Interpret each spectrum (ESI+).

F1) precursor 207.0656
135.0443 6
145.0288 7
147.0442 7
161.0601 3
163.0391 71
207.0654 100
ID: Ion formula C11H11O4+; adduct and structure open. Confidence 0.99. Collision energy 27.5.
Annotated peaks: 135.0443 C8H7O2+ (loss of C3H4O2) | 145.0288 C9H5O2+ (loss of C2H6O2) | 147.0442 C9H7O2+ (loss of C2H4O2) | 161.0601 C10H9O2+ (loss of CH2O2) | 163.0391 C9H7O3+ (loss of C2H4O) | 207.0654 C11H11O4+ (precursor)

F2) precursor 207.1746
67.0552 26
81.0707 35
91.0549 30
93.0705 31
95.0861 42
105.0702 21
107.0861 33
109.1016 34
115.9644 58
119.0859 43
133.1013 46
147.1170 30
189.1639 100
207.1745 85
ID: Ion formula C14H23O+; adduct and structure open. Confidence 1.00. Collision energy 27.5.
Annotated peaks: 67.0552 C5H7+ | 81.0707 C6H9+ | 91.0549 C7H7+ | 93.0705 C7H9+ | 95.0861 C7H11+ | 105.0702 C8H9+ | 107.0861 C8H11+ | 109.1016 C8H13+ (loss of C6H10O) | 119.0859 C9H11+ (loss of C5H12O) | 133.1013 C10H13+ (loss of C4H10O) | 147.1170 C11H15+ (loss of C3H8O) | 189.1639 C14H21+ (loss of H2O) | 207.1745 C14H23O+ (precursor)

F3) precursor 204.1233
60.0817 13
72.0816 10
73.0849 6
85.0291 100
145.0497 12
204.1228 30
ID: Ion formula C9H18NO4+; adduct and structure open. Likely class: Carboxylic acids and derivatives. Confidence 1.00. Collision energy 27.5.
Annotated peaks: 60.0817 C3H10N+ | 72.0816 C4H10N+ | 85.0291 C4H5O2+ | 145.0497 C6H9O4+ (loss of C3H9N) | 204.1228 C9H18NO4+ (precursor)

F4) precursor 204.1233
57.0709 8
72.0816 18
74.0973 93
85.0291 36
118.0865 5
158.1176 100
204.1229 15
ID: Ion formula C9H18NO4+; adduct and structure open. Confidence 1.00. Collision energy 27.5.
Annotated peaks: 57.0709 C4H9+ | 72.0816 C4H10N+ | 74.0973 C4H12N+ | 85.0291 C4H5O2+ | 118.0865 C5H12NO2+ (loss of C4H6O2) | 158.1176 C8H16NO2+ (loss of CH2O2) | 204.1229 C9H18NO4+ (precursor)

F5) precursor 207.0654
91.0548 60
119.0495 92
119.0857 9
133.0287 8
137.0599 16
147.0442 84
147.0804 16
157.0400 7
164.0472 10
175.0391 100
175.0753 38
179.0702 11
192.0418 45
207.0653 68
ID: Ion formula C11H11O4+; adduct and structure open. Confidence 1.00. Collision energy 27.5.
Annotated peaks: 91.0548 C7H7+ | 119.0495 C8H7O+ (loss of C3H4O3) | 119.0857 C9H11+ (loss of C2O4) | 133.0287 C8H5O2+ (loss of C3H6O2) | 137.0599 C8H9O2+ (loss of C3H2O2) | 147.0442 C9H7O2+ (loss of C2H4O2) | 175.0391 C10H7O3+ (loss of CH4O) | 179.0702 C10H11O3+ (loss of CO) | 192.0418 C10H8O4+• | 207.0653 C11H11O4+ (precursor)

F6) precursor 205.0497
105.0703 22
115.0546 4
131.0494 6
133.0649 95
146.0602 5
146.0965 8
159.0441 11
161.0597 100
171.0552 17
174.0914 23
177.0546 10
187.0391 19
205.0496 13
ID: C11H9O4+; most likely C11H8O4 as [M+H]+. No structure assigned. Confidence 0.84. Collision energy 27.5.
Annotated peaks: 105.0703 C8H9+ (loss of C3O4) | 115.0546 C9H7+ (loss of C2H2O4) | 131.0494 C9H7O+ (loss of C2H2O3) | 133.0649 C9H9O+ (loss of C2O3) | 159.0441 C10H7O2+ (loss of CH2O2) | 161.0597 C10H9O2+ (loss of CO2) | 177.0546 C10H9O3+ (loss of CO) | 187.0391 C11H7O3+ (loss of H2O) | 205.0496 C11H9O4+ (precursor)

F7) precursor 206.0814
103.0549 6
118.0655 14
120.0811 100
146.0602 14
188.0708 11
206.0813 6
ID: Ion formula C11H12NO3+; adduct and structure open. Confidence 1.00. Collision energy 27.5.
Ranked candidates for C11H11NO3 [M+H]+: 3-(2,3-dihydroindol-1-yl)-3-oxopropanoic acid, O=C(O)CC(=O)N1CCc2ccccc21: 0.12 | O=C(O)CC(=O)NC=Cc1ccccc1 (in silico): 0.03 | none of these: 0.85
Annotated peaks: 103.0549 C8H7+ | 118.0655 C8H8N+ (loss of C3H4O3) | 120.0811 C8H10N+ (loss of C3H2O3) | 146.0602 C9H8NO+ (loss of C2H4O2) | 188.0708 C11H10NO2+ (loss of H2O) | 206.0813 C11H12NO3+ (precursor)

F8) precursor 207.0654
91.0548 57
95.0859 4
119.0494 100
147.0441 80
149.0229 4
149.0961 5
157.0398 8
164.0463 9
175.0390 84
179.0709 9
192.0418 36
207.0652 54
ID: Neutral formula C11H12O5 ([M+H-H2O]+); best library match Sinapic acid, SMILES COc1cc(C=CC(=O)O)cc(OC)c1O. Collision energy 27.5.
Annotated peaks: 91.0548 C7H7+ benzyl/tropylium | 119.0494 C8H7O+ (loss of C3H4O3) | 147.0441 C9H7O2+ coumaroyl acylium | 149.0229 C8H5O3+ (loss of C3H6O) | 175.0390 C10H7O3+ (loss of CH4O) | 179.0709 C10H11O3+ (loss of CO) | 192.0418 C10H8O4+• | 207.0652 C11H11O4+ (precursor)

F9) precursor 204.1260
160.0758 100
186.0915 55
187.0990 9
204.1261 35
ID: Unassigned. Collision energy 27.5.

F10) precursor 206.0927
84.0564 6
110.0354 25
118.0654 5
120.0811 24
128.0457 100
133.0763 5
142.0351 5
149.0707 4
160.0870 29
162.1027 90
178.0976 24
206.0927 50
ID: C10H12N3O2+; most likely C10H11N3O2 as [M+H]+. No structure assigned. Confidence 0.73. Collision energy 27.5.
Annotated peaks: 84.0564 C3H6N3+ | 110.0354 C4H4N3O+ (loss of C6H8O) | 118.0654 C8H8N+ (loss of C2H4N2O2) | 120.0811 C8H10N+ (loss of C2H2N2O2) | 128.0457 C4H6N3O2+ (loss of C6H6) | 133.0763 C8H9N2+ (loss of C2H3NO2) | 149.0707 C8H9N2O+ (loss of C2H3NO) | 160.0870 C9H10N3+ (loss of CH2O2) | 162.1027 C9H12N3+ (loss of CO2) | 178.0976 C9H12N3O+ (loss of CO) | 206.0927 C10H12N3O2+ (precursor)

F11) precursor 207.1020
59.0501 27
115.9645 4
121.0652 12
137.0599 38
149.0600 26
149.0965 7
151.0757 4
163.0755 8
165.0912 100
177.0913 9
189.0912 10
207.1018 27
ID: Ion formula C12H15O3+; adduct and structure open. Confidence 0.99. Collision energy 27.5.
Annotated peaks: 59.0501 C3H7O+ | 121.0652 C8H9O+ (loss of C4H6O2) | 137.0599 C8H9O2+ (loss of C4H6O) | 149.0600 C9H9O2+ (loss of C3H6O) | 149.0965 C10H13O+ (loss of C2H2O2) | 151.0757 C9H11O2+ (loss of C3H4O) | 163.0755 C10H11O2+ (loss of C2H4O) | 165.0912 C10H13O2+ (loss of C2H2O) | 177.0913 C11H13O2+ (loss of CH2O) | 189.0912 C12H13O2+ (loss of H2O) | 207.1018 C12H15O3+ (precursor)

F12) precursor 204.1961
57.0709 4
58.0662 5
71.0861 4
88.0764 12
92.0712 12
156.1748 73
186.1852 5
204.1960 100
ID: C11H26NO2+; most likely C11H25NO2 as [M+H]+. No structure assigned. Confidence 0.94. Collision energy 27.5.
Ranked candidates for C11H25NO2 [M+H]+: CCCCCCCCNC(C)C(O)O (in silico): 0.21 | 3-(octylamino)propane-1,2-diol, CCCCCCCCNCC(O)CO: 0.04 | none of these: 0.75
Annotated peaks: 57.0709 C4H9+ | 58.0662 C3H8N+ | 71.0861 C5H11+ | 88.0764 C4H10NO+ | 92.0712 C3H10NO2+ | 156.1748 C10H22N+ (loss of CH4O2) | 186.1852 C11H24NO+ (loss of H2O) | 204.1960 C11H26NO2+ (precursor)

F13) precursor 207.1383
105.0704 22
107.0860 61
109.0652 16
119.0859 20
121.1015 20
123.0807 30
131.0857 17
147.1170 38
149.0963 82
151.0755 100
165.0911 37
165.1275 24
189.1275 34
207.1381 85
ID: Ion formula C13H19O2+; adduct and structure open. Confidence 1.00. Collision energy 27.5.
Annotated peaks: 105.0704 C8H9+ | 107.0860 C8H11+ | 109.0652 C7H9O+ (loss of C6H10O) | 119.0859 C9H11+ (loss of C4H8O2) | 121.1015 C9H13+ (loss of C4H6O2) | 123.0807 C8H11O+ (loss of C5H8O) | 131.0857 C10H11+ (loss of C3H8O2) | 147.1170 C11H15+ (loss of C2H4O2) | 149.0963 C10H13O+ (loss of C3H6O) | 151.0755 C9H11O2+ (loss of C4H8) | 165.0911 C10H13O2+ (loss of C3H6) | 165.1275 C11H17O+ (loss of C2H2O) | 189.1275 C13H17O+ (loss of H2O) | 207.1381 C13H19O2+ (precursor)

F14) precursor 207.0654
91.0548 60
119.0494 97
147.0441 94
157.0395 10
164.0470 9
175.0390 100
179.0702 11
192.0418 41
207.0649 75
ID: [M+H-H2O]+ of Sinapic acid (C11H12O5); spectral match. COc1cc(C=CC(=O)O)cc(OC)c1O. Collision energy 27.5.
Annotated peaks: 91.0548 C7H7+ benzyl/tropylium | 119.0494 C8H7O+ (loss of C3H4O3) | 147.0441 C9H7O2+ coumaroyl acylium | 175.0390 C10H7O3+ (loss of CH4O) | 179.0702 C10H11O3+ (loss of CO) | 192.0418 C10H8O4+• | 207.0649 C11H11O4+ (precursor)

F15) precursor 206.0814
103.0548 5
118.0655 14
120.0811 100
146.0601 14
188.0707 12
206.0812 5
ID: Ion formula C11H12NO3+; adduct and structure open. Confidence 1.00. Collision energy 27.5.
Ranked candidates for C11H11NO3 [M+H]+: 3-(2,3-dihydroindol-1-yl)-3-oxopropanoic acid, O=C(O)CC(=O)N1CCc2ccccc21: 0.12 | O=C(O)CC(=O)NC=Cc1ccccc1 (in silico): 0.03 | none of these: 0.85
Annotated peaks: 103.0548 C8H7+ | 118.0655 C8H8N+ (loss of C3H4O3) | 120.0811 C8H10N+ (loss of C3H2O3) | 146.0601 C9H8NO+ (loss of C2H4O2) | 188.0707 C11H10NO2+ (loss of H2O) | 206.0812 C11H12NO3+ (precursor)

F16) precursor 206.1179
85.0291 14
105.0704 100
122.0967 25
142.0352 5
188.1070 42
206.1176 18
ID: C12H16NO2+; most likely C12H15NO2 as [M+H]+. No structure assigned. Confidence 0.86. Collision energy 27.5.
Ranked candidates for C12H15NO2 [M+H]+: 4-oxo-N-(2-phenylethyl)butanamide, O=CCCC(=O)NCCc1ccccc1: 0.47 | none of these: 0.53
Annotated peaks: 85.0291 C4H5O2+ | 105.0704 C8H9+ | 122.0967 C8H12N+ (loss of C4H4O2) | 188.1070 C12H14NO+ (loss of H2O) | 206.1176 C12H16NO2+ (precursor)

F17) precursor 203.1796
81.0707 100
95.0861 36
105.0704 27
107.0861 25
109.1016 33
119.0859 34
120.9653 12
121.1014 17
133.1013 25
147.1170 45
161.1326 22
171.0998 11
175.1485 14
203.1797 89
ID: Ion formula C15H23+; adduct and structure open. Confidence 1.00. Collision energy 27.5.
Annotated peaks: 81.0707 C6H9+ | 95.0861 C7H11+ | 105.0704 C8H9+ (loss of C7H14) | 107.0861 C8H11+ (loss of C7H12) | 109.1016 C8H13+ (loss of C7H10) | 119.0859 C9H11+ (loss of C6H12) | 121.1014 C9H13+ (loss of C6H10) | 133.1013 C10H13+ (loss of C5H10) | 147.1170 C11H15+ (loss of C4H8) | 161.1326 C12H17+ (loss of C3H6) | 175.1485 C13H19+ (loss of C2H4) | 203.1797 C15H23+ (precursor)

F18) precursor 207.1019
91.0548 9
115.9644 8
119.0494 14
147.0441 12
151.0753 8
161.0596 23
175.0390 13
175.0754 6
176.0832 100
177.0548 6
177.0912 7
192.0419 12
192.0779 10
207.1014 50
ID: Ion formula C12H15O3+; adduct and structure open. Confidence 1.00. Collision energy 27.5.
Annotated peaks: 91.0548 C7H7+ | 119.0494 C8H7O+ (loss of C4H8O2) | 147.0441 C9H7O2+ (loss of C3H8O) | 151.0753 C9H11O2+ (loss of C3H4O) | 161.0596 C10H9O2+ (loss of C2H6O) | 175.0754 C11H11O2+ (loss of CH4O) | 176.0832 C11H12O2+• | 177.0548 C10H9O3+ (loss of C2H6) | 177.0912 C11H13O2+ (loss of CH2O) | 207.1014 C12H15O3+ (precursor)

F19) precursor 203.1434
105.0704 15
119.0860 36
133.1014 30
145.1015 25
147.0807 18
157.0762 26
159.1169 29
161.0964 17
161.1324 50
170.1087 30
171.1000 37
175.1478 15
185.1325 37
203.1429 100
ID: Ion formula C14H19O+; adduct and structure open. Confidence 1.00. Collision energy 27.5.
Annotated peaks: 105.0704 C8H9+ (loss of C6H10O) | 119.0860 C9H11+ (loss of C5H8O) | 133.1014 C10H13+ (loss of C4H6O) | 145.1015 C11H13+ (loss of C3H6O) | 147.0807 C10H11O+ (loss of C4H8) | 159.1169 C12H15+ (loss of C2H4O) | 161.0964 C11H13O+ (loss of C3H6) | 161.1324 C12H17+ (loss of C2H2O) | 170.1087 C13H14+• | 175.1478 C13H19+ (loss of CO) | 185.1325 C14H17+ (loss of H2O) | 203.1429 C14H19O+ (precursor)

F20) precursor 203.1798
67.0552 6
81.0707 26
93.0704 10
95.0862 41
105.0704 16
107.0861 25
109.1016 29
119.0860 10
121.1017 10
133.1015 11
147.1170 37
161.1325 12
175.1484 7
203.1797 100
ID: Ion formula C15H23+; adduct and structure open. Confidence 1.00. Collision energy 27.5.
Annotated peaks: 67.0552 C5H7+ | 81.0707 C6H9+ | 93.0704 C7H9+ | 95.0862 C7H11+ | 105.0704 C8H9+ (loss of C7H14) | 107.0861 C8H11+ (loss of C7H12) | 109.1016 C8H13+ (loss of C7H10) | 119.0860 C9H11+ (loss of C6H12) | 121.1017 C9H13+ (loss of C6H10) | 133.1015 C10H13+ (loss of C5H10) | 147.1170 C11H15+ (loss of C4H8) | 161.1325 C12H17+ (loss of C3H6) | 175.1484 C13H19+ (loss of C2H4) | 203.1797 C15H23+ (precursor)

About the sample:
Organism listed for the study: Selaginella moellendorffii
Instrument: Q Exactive
Project: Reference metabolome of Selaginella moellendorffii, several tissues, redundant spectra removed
